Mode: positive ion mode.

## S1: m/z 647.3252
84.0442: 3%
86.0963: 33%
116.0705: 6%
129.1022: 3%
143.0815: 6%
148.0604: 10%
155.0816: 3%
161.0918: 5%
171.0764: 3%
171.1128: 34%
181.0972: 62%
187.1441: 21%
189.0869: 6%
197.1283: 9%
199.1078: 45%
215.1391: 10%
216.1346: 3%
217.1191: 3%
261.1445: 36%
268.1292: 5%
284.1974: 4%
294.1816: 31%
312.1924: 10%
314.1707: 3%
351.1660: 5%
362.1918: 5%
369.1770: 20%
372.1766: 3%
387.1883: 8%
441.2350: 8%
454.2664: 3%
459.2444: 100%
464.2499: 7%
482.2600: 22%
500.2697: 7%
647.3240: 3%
Likely formula C27H46N6O12 ([M+H]+, ion C27H47N6O12+). Likely class: Polypeptides. (p = 0.95). tR 2.8 min.
Assigned peaks: 86.0963: C5H12N+; 116.0705: C5H10NO2+; 143.0815: C6H11N2O2+; 148.0604: C5H10NO4+; 161.0918: C6H13N2O3+; 171.1128: C8H15N2O2+; 181.0972: C9H13N2O2+; 187.1441: C9H19N2O2+; 189.0869: C7H13N2O4+; 197.1283: C10H17N2O2+; 199.1078: C9H15N2O3+; 215.1391: C10H19N2O3+; 261.1445: C11H21N2O5+; 268.1292: C12H18N3O4+; 284.1974: C14H26N3O3+; 294.1816: C15H24N3O3+; 312.1924: C15H26N3O4+; 362.1918: C15H28N3O7+; 387.1883: C16H27N4O7+; 647.3240: C27H47N6O12+ precursor

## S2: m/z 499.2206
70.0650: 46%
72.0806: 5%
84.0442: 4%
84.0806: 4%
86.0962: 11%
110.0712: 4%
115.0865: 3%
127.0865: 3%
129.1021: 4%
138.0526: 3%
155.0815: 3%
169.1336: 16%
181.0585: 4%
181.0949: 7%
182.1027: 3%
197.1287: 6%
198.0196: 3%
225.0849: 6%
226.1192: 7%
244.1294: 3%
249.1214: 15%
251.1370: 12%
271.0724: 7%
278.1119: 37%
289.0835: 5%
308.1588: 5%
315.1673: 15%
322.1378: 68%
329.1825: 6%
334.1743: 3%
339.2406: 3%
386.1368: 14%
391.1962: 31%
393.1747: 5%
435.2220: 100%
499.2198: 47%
Likely formula C20H36N4O7S ([M+Na]+, ion C20H36N4NaO7S+). Likely class: Polypeptides. Another ion of the same compound would help confirm this. (p = 0.91). tR 2.8 min.
Assigned peaks: 70.0650: C4H8N+; 72.0806: C4H10N+; 86.0962: C5H12N+; 129.1021: C6H13N2O+; 169.1336: C9H17N2O+; 181.0949: C7H14N2NaO2+; 197.1287: C10H17N2O2+; 225.0849: C8H14N2NaO4+; 226.1192: C10H16N3O3+; 249.1214: C11H18N2NaO3+; 251.1370: C11H20N2NaO3+; 278.1119: C11H17N3NaO4+; 308.1588: C13H23N3NaO4+ (loss of C7H13NO3S); 322.1378: C13H21N3NaO5+ (loss of C7H15NO2S); 393.1747: C16H26N4NaO6+ (loss of C4H10OS); 435.2220: C19H32N4NaO6+ (loss of CH4OS); 499.2198: C20H36N4NaO7S+ precursor

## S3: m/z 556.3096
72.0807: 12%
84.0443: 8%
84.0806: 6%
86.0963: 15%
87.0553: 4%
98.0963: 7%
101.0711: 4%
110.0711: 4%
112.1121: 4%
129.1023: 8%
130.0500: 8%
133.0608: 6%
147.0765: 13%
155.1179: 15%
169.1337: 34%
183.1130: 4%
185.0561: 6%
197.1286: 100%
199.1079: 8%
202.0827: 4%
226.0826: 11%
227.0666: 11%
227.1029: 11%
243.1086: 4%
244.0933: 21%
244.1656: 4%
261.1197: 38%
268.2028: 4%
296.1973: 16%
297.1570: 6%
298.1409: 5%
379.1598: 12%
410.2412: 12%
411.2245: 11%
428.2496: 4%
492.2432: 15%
Likely formula C24H41N7O8 ([M+H]+, ion C24H42N7O8+). (p = 0.98). tR 2.8 min.
Assigned peaks: 72.0807: C4H10N+; 84.0443: C4H6NO+; 84.0806: C5H10N+; 86.0963: C5H12N+; 87.0553: C3H7N2O+; 98.0963: C6H12N+; 101.0711: C4H9N2O+; 110.0711: C5H8N3+; 129.1023: C6H13N2O+; 130.0500: C5H8NO3+; 133.0608: C4H9N2O3+; 147.0765: C5H11N2O3+; 155.1179: C8H15N2O+; 169.1337: C9H17N2O+; 185.0561: C7H9N2O4+; 197.1286: C10H17N2O2+; 199.1079: C9H15N2O3+; 226.0826: C9H12N3O4+; 227.0666: C9H11N2O5+; 227.1029: C10H15N2O4+; 261.1197: C9H17N4O5+; 268.2028: C14H26N3O2+; 296.1973: C15H26N3O3+; 411.2245: C19H31N4O6+ (loss of C5H11N3O2)

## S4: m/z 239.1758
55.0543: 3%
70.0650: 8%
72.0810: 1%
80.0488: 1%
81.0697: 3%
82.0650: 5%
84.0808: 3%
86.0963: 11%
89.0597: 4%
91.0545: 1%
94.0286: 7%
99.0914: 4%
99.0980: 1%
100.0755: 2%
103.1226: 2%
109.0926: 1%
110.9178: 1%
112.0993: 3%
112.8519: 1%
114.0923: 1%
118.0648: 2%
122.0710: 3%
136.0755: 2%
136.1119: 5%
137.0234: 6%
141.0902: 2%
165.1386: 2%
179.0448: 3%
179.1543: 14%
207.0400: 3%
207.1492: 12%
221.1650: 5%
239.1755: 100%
Likely formula C13H22N2O2 ([M+H]+, ion C13H23N2O2+). (p = 0.77). tR 2.8 min.
Assigned peaks: 55.0543: C4H7+ (loss of C9H16N2O2); 70.0650: C4H8N+ (loss of C9H15NO2); 72.0810: C4H10N+ (loss of C9H13NO2); 80.0488: C5H6N+ (loss of C8H17NO2); 81.0697: C6H9+ (loss of C7H14N2O2); 82.0650: C5H8N+ (loss of C8H15NO2); 84.0808: C5H10N+ (loss of C8H13NO2); 86.0963: C5H12N+ (loss of C8H11NO2); 91.0545: C7H7+ (loss of C6H16N2O2); 94.0286: C5H4NO+ (loss of C8H19NO); 99.0914: C5H11N2+ (loss of C8H12O2); 100.0755: C5H10NO+ (loss of C8H13NO); 103.1226: C5H15N2+ (loss of C8H8O2); 114.0923: C6H12NO+ (loss of C7H11NO); 118.0648: C8H8N+ (loss of C5H15NO2); 136.0755: C8H10NO+ (loss of C5H13NO); 136.1119: C9H14N+ (loss of C4H9NO2); 141.0902: C8H13O2+ (loss of C5H10N2); 165.1386: C10H17N2+ (loss of C3H6O2); 179.1543: C11H19N2+ (loss of C2H4O2); 207.1492: C12H19N2O+ (loss of CH4O); 221.1650: C13H21N2O+ (loss of H2O); 239.1755: C13H23N2O2+ precursor

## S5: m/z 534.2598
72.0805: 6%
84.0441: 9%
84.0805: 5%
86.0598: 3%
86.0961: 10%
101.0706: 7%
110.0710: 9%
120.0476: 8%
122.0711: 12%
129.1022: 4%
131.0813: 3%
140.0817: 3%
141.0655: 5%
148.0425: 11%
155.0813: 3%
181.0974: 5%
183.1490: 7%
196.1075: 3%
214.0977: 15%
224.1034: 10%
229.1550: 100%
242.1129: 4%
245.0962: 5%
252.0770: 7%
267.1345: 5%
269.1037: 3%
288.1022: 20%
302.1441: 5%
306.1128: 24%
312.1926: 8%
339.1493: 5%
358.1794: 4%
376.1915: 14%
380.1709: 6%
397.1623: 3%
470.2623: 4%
Likely formula C22H39N5O8S ([M+H]+, ion C22H40N5O8S+). Likely class: Polypeptides. (p = 0.97). tR 2.8 min.
Assigned peaks: 72.0805: C4H10N+; 84.0441: C4H6NO+; 84.0805: C5H10N+; 86.0961: C5H12N+; 101.0706: C4H9N2O+; 110.0710: C5H8N3+; 120.0476: C4H10NOS+; 122.0711: C6H8N3+; 129.1022: C6H13N2O+; 141.0655: C6H9N2O2+; 148.0425: C5H10NO2S+; 181.0974: C9H13N2O2+; 183.1490: C10H19N2O+; 224.1034: C10H14N3O3+; 229.1550: C11H21N2O3+; 267.1345: C13H19N2O4+; 306.1128: C11H20N3O5S+; 312.1926: C15H26N3O4+; 339.1493: C15H23N4O3S+ (loss of C7H17NO5); 358.1794: C16H28N3O4S+ (loss of C6H12N2O4); 380.1709: C19H26NO7+ (loss of C3H14N4OS); 470.2623: C21H36N5O7+ (loss of CH4OS)

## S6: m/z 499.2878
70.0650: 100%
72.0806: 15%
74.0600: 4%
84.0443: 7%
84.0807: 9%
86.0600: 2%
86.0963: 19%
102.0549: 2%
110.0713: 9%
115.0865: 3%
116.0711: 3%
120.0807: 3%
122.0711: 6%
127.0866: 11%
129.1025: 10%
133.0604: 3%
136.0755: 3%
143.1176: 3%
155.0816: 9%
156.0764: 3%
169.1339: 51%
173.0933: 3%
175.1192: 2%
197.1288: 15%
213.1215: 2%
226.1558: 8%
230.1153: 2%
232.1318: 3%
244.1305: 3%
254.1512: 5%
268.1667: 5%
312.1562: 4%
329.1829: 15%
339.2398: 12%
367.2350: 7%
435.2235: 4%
Likely formula C22H38N6O7 ([M+H]+, ion C22H39N6O7+). Likely class: Polypeptides. (p = 0.97). tR 2.9 min.
Assigned peaks: 70.0650: C4H8N+; 72.0806: C4H10N+; 84.0443: C4H6NO+; 84.0807: C5H10N+; 86.0963: C5H12N+; 110.0713: C5H8N3+; 122.0711: C6H8N3+; 127.0866: C6H11N2O+; 129.1025: C6H13N2O+; 155.0816: C7H11N2O2+; 169.1339: C9H17N2O+; 197.1288: C10H17N2O2+; 226.1558: C11H20N3O2+; 329.1829: C14H25N4O5+ (loss of C8H14N2O2); 339.2398: C17H31N4O3+ (loss of C5H8N2O4); 367.2350: C18H31N4O4+ (loss of C4H8N2O3)

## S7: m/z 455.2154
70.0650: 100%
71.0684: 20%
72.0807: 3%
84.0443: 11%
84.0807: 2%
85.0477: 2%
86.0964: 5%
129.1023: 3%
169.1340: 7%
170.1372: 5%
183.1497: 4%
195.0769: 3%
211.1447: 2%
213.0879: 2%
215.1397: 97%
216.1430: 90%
Composition C20H31N4O8+; not identified further. Likely class: Polypeptides. (p = 0.98). tR 2.9 min.
Assigned peaks: 70.0650: C4H8N+; 84.0443: C4H6NO+; 86.0964: C5H12N+; 169.1340: C9H17N2O+; 215.1397: C10H19N2O3+

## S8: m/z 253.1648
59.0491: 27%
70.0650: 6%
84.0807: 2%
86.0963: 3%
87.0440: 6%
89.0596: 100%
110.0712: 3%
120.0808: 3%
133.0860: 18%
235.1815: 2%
Likely formula C11H24O6 ([M+H]+, ion C11H25O6+). Likely class: Organooxygen compounds. (p = 0.95). tR 2.9 min.
Candidates for C11H24O6 [M+H]+, with the chance of each: CC(CO)OCCOCCOCCOCCO (in silico) (0.11); something else (0.89)
Assigned peaks: 59.0491: C3H7O+ (loss of C8H18O5); 87.0440: C4H7O2+ (loss of C7H18O4); 89.0596: C4H9O2+ (loss of C7H16O4)

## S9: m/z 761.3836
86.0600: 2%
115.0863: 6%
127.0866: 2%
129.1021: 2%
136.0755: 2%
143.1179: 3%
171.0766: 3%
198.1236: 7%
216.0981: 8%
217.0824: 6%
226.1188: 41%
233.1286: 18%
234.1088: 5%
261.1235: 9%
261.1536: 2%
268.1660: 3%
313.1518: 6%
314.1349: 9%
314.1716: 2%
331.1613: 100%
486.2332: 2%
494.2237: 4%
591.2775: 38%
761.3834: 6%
Likely formula C35H52N8O11 ([M+H]+, ion C35H53N8O11+). (p = 0.97). tR 2.9 min.
Assigned peaks: 115.0863: C5H11N2O+; 198.1236: C9H16N3O2+; 216.0981: C8H14N3O4+; 217.0824: C8H13N2O5+; 226.1188: C10H16N3O3+; 233.1286: C13H17N2O2+; 234.1088: C8H16N3O5+; 261.1235: C14H17N2O3+; 591.2775: C27H39N6O9+ (loss of C8H14N2O2); 761.3834: C35H53N8O11+ precursor

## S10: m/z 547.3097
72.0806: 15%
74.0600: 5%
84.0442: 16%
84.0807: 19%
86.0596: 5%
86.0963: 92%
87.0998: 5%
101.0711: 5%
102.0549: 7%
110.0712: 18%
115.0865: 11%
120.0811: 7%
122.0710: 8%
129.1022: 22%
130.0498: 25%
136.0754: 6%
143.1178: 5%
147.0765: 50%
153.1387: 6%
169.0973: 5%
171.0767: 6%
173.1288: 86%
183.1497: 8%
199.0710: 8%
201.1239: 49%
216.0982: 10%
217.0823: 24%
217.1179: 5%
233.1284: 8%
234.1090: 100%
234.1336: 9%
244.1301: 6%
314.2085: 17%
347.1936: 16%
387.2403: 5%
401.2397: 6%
Likely formula C23H42N6O9 ([M+H]+, ion C23H43N6O9+). (p = 0.94). tR 3.0 min.
Assigned peaks: 72.0806: C4H10N+; 74.0600: C3H8NO+; 84.0442: C4H6NO+; 84.0807: C5H10N+; 86.0596: C4H8NO+; 86.0963: C5H12N+; 101.0711: C4H9N2O+; 102.0549: C4H8NO2+; 110.0712: C5H8N3+; 115.0865: C5H11N2O+; 120.0811: C8H10N+; 122.0710: C6H8N3+; 129.1022: C6H13N2O+; 130.0498: C5H8NO3+; 136.0754: C8H10NO+; 143.1178: C7H15N2O+; 147.0765: C5H11N2O3+; 153.1387: C9H17N2+; 169.0973: C8H13N2O2+; 171.0767: C7H11N2O3+; 173.1288: C8H17N2O2+; 183.1497: C10H19N2O+; 199.0710: C8H11N2O4+; 201.1239: C9H17N2O3+; 216.0982: C8H14N3O4+; 217.0823: C8H13N2O5+; 217.1179: C9H17N2O4+; 233.1284: C13H17N2O2+; 234.1090: C8H16N3O5+; 234.1336: C10H20NO5+; 244.1301: C10H18N3O4+; 314.2085: C15H28N3O4+; 347.1936: C14H27N4O6+; 387.2403: C21H31N4O3+ (loss of C2H12N2O6); 401.2397: C18H33N4O6+ (loss of C5H10N2O3)

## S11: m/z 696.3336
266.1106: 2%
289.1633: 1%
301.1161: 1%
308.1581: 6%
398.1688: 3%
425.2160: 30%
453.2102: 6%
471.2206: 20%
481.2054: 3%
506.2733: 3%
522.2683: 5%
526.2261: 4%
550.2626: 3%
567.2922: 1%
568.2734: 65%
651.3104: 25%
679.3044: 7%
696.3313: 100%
Likely formula C32H47N7O9 ([M+Na]+, ion C32H47N7NaO9+). (p = 1.00). tR 3.0 min.
Candidates for C32H47N7O9 [M+Na]+, with the chance of each: CC(N)C(=O)NC(C(=O)N1CCCC1C(=O)NC(Cc1ccc(O)cc1)C(=O)N1CCCC1C(=O)NC(CCC(N)=O)C(=O)O)C(C)C (0.43); CC(=O)NCCCCC(N)C(=O)N1CCCC1C(=O)NC(Cc1ccc(O)cc1)C(=O)N1CCCC1C(=O)NC(CCC(N)=O)C(=O)O (in silico) (0.05); something else (0.52)
Assigned peaks: 308.1581: C13H23N3NaO4+; 651.3104: C31H44N6NaO8+ (loss of CH3NO); 679.3044: C32H44N6NaO9+ (loss of NH3); 696.3313: C32H47N7NaO9+ precursor

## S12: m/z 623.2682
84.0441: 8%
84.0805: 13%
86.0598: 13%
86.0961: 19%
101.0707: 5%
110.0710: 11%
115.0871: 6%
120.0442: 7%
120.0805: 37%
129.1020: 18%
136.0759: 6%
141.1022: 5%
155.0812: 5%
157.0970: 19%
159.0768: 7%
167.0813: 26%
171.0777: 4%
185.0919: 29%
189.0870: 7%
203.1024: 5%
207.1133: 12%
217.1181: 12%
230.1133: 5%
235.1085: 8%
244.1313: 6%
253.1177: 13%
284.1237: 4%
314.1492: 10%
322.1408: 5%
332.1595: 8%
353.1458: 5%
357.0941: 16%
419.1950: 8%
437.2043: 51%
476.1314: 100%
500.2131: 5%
Likely formula C27H38N6O11 ([M+H]+, ion C27H39N6O11+). Likely class: Polypeptides. (p = 0.92). tR 3.0 min.
Assigned peaks: 84.0441: C4H6NO+; 84.0805: C5H10N+; 86.0598: C4H8NO+; 86.0961: C5H12N+; 101.0707: C4H9N2O+; 110.0710: C5H8N3+; 115.0871: C5H11N2O+; 120.0442: C7H6NO+; 120.0805: C8H10N+; 129.1020: C6H13N2O+; 136.0759: C8H10NO+; 141.1022: C7H13N2O+; 155.0812: C7H11N2O2+; 157.0970: C7H13N2O2+; 159.0768: C6H11N2O3+; 167.0813: C8H11N2O2+; 185.0919: C8H13N2O3+; 189.0870: C7H13N2O4+; 203.1024: C8H15N2O4+; 207.1133: C11H15N2O2+; 217.1181: C9H17N2O4+; 230.1133: C9H16N3O4+; 235.1085: C12H15N2O3+; 253.1177: C12H17N2O4+; 284.1237: C12H18N3O5+; 314.1492: C17H20N3O3+; 322.1408: C15H20N3O5+; 419.1950: C25H27N2O4+; 437.2043: C20H29N4O7+ (loss of C7H10N2O4); 476.1314: C21H22N3O10+ (loss of C6H17N3O)

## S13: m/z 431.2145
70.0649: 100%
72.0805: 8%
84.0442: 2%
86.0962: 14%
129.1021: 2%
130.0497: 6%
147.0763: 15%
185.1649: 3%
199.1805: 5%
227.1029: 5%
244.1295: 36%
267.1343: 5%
Composition C18H31N4O8+; not identified further. Another ion of the same compound would help confirm this. (p = 0.91). tR 3.0 min.
Assigned peaks: 70.0649: C4H8N+; 72.0805: C4H10N+; 86.0962: C5H12N+; 130.0497: C5H8NO3+; 147.0763: C5H11N2O3+; 199.1805: C11H23N2O+; 227.1029: C10H15N2O4+; 244.1295: C10H18N3O4+ (loss of C8H13NO4); 267.1343: C13H19N2O4+ (loss of C5H12N2O4)

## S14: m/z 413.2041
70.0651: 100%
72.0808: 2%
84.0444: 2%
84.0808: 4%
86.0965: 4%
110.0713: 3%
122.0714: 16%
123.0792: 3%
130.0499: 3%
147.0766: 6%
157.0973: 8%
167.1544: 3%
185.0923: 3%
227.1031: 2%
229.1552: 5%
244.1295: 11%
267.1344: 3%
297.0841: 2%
Likely formula C18H28N4O7 ([M+H]+, ion C18H29N4O7+). (p = 0.95). tR 3.0 min.
Assigned peaks: 70.0651: C4H8N+; 84.0808: C5H10N+; 122.0714: C6H8N3+; 147.0766: C5H11N2O3+; 157.0973: C7H13N2O2+; 229.1552: C11H21N2O3+ (loss of C7H8N2O4); 244.1295: C10H18N3O4+ (loss of C8H11NO3)

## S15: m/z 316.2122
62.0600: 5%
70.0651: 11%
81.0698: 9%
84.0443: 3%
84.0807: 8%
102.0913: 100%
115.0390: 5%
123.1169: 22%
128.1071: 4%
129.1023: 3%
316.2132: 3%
Likely formula C16H29NO5 ([M+H]+, ion C16H30NO5+). Likely class: Fatty Acyls. (p = 0.97). tR 3.1 min.
Candidates for C16H29NO5 [M+H]+, with the chance of each: COC(=O)CCC(=O)OCCN1C(C)(C)CC(O)CC1(C)C (0.10); CC1(C)CC(OC(=O)CCCC(=O)O)CC(C)(C)N1CCO (in silico) (0.04); COC(=O)CCC(=O)OC1CC(C)(C)N(CCO)C(C)(C)C1 (in silico) (0.04); something else (0.82)
Assigned peaks: 62.0600: C2H8NO+; 70.0651: C4H8N+; 81.0698: C6H9+; 84.0807: C5H10N+; 102.0913: C5H12NO+; 115.0390: C5H7O3+; 123.1169: C9H15+ (loss of C7H15NO5); 316.2132: C16H30NO5+ precursor

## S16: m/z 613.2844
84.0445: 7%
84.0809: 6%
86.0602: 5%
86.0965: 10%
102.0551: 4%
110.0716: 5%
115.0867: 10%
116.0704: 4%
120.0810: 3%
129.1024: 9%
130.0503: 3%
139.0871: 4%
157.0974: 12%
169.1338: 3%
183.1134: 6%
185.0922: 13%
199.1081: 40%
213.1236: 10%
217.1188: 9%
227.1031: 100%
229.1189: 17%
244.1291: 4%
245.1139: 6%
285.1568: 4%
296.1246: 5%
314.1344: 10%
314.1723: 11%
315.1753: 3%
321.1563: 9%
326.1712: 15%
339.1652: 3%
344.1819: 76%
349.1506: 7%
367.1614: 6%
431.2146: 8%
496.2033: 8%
Likely formula C26H40N6O11 ([M+H]+, ion C26H41N6O11+). Likely class: Polypeptides. (p = 0.95). tR 3.1 min.
Candidates for C26H40N6O11 [M+H]+, with the chance of each: CC(NC(=O)C1CCC(=O)N1)C(=O)NC(CO)C(=O)N1CCCC1C(=O)NC(CCC(=O)O)C(=O)NC(C(=O)O)C(C)C (in silico) (0.13); something else (0.87)
Assigned peaks: 84.0445: C4H6NO+; 84.0809: C5H10N+; 86.0602: C4H8NO+; 86.0965: C5H12N+; 110.0716: C5H8N3+; 115.0867: C5H11N2O+; 129.1024: C6H13N2O+; 139.0871: C7H11N2O+; 157.0974: C7H13N2O2+; 183.1134: C9H15N2O2+; 185.0922: C8H13N2O3+; 199.1081: C9H15N2O3+; 213.1236: C10H17N2O3+; 285.1568: C12H21N4O4+; 296.1246: C13H18N3O5+; 314.1344: C13H20N3O6+; 321.1563: C15H21N4O4+; 326.1712: C15H24N3O5+; 344.1819: C15H26N3O6+; 431.2146: C18H31N4O8+ (loss of C8H10N2O3); 496.2033: C21H30N5O9+ (loss of C5H11NO2)

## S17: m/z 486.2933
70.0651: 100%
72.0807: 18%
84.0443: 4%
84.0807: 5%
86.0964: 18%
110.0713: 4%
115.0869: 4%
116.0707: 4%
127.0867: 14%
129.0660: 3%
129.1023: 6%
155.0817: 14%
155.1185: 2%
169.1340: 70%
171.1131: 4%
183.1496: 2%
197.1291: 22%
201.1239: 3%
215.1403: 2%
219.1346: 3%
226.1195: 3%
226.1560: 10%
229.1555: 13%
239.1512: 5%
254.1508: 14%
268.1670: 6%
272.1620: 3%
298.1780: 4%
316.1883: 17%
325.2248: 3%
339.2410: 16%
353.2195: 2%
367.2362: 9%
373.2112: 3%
Likely formula C22H39N5O7 ([M+H]+, ion C22H40N5O7+). Likely class: Polypeptides. (p = 0.96). tR 3.1 min.
Assigned peaks: 70.0651: C4H8N+; 72.0807: C4H10N+; 84.0443: C4H6NO+; 84.0807: C5H10N+; 86.0964: C5H12N+; 115.0869: C5H11N2O+; 127.0867: C6H11N2O+; 129.1023: C6H13N2O+; 155.0817: C7H11N2O2+; 169.1340: C9H17N2O+; 171.1131: C8H15N2O2+; 197.1291: C10H17N2O2+; 226.1560: C11H20N3O2+; 229.1555: C11H21N2O3+; 239.1512: C11H19N4O2+; 254.1508: C12H20N3O3+

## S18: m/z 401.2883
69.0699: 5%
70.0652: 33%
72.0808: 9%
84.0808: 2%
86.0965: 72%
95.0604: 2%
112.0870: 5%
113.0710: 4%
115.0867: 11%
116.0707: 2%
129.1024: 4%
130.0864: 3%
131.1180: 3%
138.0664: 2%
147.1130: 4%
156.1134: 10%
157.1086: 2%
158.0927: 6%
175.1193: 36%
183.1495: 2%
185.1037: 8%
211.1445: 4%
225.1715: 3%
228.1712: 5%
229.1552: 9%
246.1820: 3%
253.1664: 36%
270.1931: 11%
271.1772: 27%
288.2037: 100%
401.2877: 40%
Composition C18H37N6O4+; not identified further. Likely class: Polypeptides. (p = 1.00). tR 3.1 min.
Assigned peaks: 69.0699: C5H9+; 70.0652: C4H8N+; 72.0808: C4H10N+; 86.0965: C5H12N+; 112.0870: C5H10N3+; 113.0710: C5H9N2O+; 115.0867: C5H11N2O+; 156.1134: C7H14N3O+; 158.0927: C6H12N3O2+; 175.1193: C6H15N4O2+; 185.1037: C7H13N4O2+; 211.1445: C11H19N2O2+ (loss of C7H18N4O2); 228.1712: C11H22N3O2+ (loss of C7H15N3O2); 229.1552: C11H21N2O3+ (loss of C7H16N4O); 253.1664: C12H21N4O2+ (loss of C6H16N2O2); 270.1931: C12H24N5O2+ (loss of C6H13NO2); 271.1772: C12H23N4O3+ (loss of C6H14N2O); 288.2037: C12H26N5O3+ (loss of C6H11NO); 401.2877: C18H37N6O4+ precursor

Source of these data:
Species: Escherichia coli
Instrument: Orbitrap ID-X
This injection: method: Orbitrap ID-X LC-MS/MS; extract: XAD resin
Study: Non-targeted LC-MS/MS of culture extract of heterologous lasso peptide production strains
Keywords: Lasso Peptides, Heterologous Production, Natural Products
